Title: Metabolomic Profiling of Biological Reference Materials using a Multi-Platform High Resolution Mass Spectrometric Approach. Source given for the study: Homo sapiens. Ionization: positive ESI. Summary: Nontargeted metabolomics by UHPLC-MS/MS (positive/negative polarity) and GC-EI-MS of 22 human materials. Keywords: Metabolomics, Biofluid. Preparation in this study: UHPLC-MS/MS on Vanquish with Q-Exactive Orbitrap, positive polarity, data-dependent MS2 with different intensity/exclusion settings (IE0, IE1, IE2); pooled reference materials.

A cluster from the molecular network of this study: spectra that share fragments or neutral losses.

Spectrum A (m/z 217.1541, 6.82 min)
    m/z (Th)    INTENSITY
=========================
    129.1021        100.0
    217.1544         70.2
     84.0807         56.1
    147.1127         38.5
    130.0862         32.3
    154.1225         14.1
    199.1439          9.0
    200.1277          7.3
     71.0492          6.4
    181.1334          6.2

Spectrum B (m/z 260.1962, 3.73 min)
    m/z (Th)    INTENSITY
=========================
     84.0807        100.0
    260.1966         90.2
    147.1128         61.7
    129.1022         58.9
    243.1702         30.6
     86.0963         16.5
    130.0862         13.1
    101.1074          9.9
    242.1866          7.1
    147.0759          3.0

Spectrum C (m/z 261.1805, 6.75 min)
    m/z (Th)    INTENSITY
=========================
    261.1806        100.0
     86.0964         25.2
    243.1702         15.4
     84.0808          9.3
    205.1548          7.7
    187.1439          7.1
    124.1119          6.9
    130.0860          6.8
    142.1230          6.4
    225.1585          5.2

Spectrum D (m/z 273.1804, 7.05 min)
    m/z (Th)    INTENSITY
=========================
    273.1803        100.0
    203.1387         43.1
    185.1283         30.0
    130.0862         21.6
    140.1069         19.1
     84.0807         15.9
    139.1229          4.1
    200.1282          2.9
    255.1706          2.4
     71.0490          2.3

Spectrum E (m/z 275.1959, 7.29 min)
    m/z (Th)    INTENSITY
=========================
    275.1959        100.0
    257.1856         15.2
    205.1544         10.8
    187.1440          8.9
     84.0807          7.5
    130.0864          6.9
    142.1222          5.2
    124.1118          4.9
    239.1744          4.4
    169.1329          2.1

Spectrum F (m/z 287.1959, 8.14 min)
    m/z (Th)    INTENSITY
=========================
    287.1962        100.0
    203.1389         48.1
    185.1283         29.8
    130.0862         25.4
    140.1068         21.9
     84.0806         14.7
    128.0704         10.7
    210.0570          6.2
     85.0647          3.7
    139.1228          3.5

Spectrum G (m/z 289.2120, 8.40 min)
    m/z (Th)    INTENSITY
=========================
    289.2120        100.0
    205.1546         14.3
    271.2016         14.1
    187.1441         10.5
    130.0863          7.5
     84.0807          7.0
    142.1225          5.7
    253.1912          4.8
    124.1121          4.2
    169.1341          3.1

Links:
B - A: 43.0421 (+C2H5N)
D - A: 56.0263 (+C3H4O)
F - D: 14.0155 (+CH2)
E - D: 2.0155 (+H2)
G - F: 2.0161 (+H2)
E - C: 14.0154 (+CH2)

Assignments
B: Assigned ions: 147.1128 C6H15N2O2+, 129.1022 C6H13N2O+, 84.0807 C5H10N+. Level 2: H-Lys-Leu-OH | C12H25N3O3 | [M+H]+ | C(CCN)CC(N)C(=O)NC(CC(C)C)C(=O)O Could also be Lysyl-Isoleucine (CCC(C)C(NC(=O)C(N)CCCCN)C(=O)O).
A: Level 2: Lys-C4:0 | C10H20N2O3 | [M+H]+ | C(N)CCCC(NC(=O)CCC)C(=O)O Alternative with the same formula: C4:0 N-Acyl Lysine (CCCC(=O)NCCCCC(N)C(=O)O).
D: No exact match. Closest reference: C4:0 N-Acyl Lysine, CCCC(=O)NCCCCC(N)C(=O)O ([M+H]+ 217.1547), shifted by +56.0262 (+C3H4O). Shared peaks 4, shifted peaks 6. Formula C13H24N2O4, [M+H]+. The scaffold is a hypothesis.
F: Fragment formulas: 203.1389 C9H19N2O3+, 185.1283 C9H17N2O2+, 140.1068 C8H14NO+, 130.0862 C6H12NO2+, 128.0704 C6H10NO2+, 84.0806 C5H10N+. Ion C14H27N2O4+, likely [M+H]+ of C14H26N2O4; structure open. Class: Carboxylic acids and derivatives. (p = 0.97)
E: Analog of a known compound (CC(=O)NC(CCCCNC(C)CO)C(=O)O); mass difference +28.0313, +C2H4. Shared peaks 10, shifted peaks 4. So [M+H]+ of C13H26N2O4. The formula is firmer than the structure.
G: Main product ions: 271.2016 C14H27N2O3+, 205.1546 C9H21N2O3+, 187.1441 C9H19N2O2+. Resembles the [M+H]+ spectrum of a known compound (CC(=O)NC(CCCCNCC(C)O)C(=O)O, m/z 247.1652); the precursor differs by +C3H6. (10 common, 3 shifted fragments) Likely C14H28N2O4, observed as [M+H]+. The link is tentative.
C: Main product ions: 243.1702 C12H23N2O3+, 205.1548 C9H21N2O3+, 86.0964 C5H12N+, 84.0808 C5H10N+. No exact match. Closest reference: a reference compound, CC(=O)NC(CCCCNCC(C)O)C(=O)O ([M+H]+ 247.1652), shifted by +14.0157 (+CH2). 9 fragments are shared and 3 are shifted. That gives C12H24N2O4 ([M+H]+). The link is tentative.
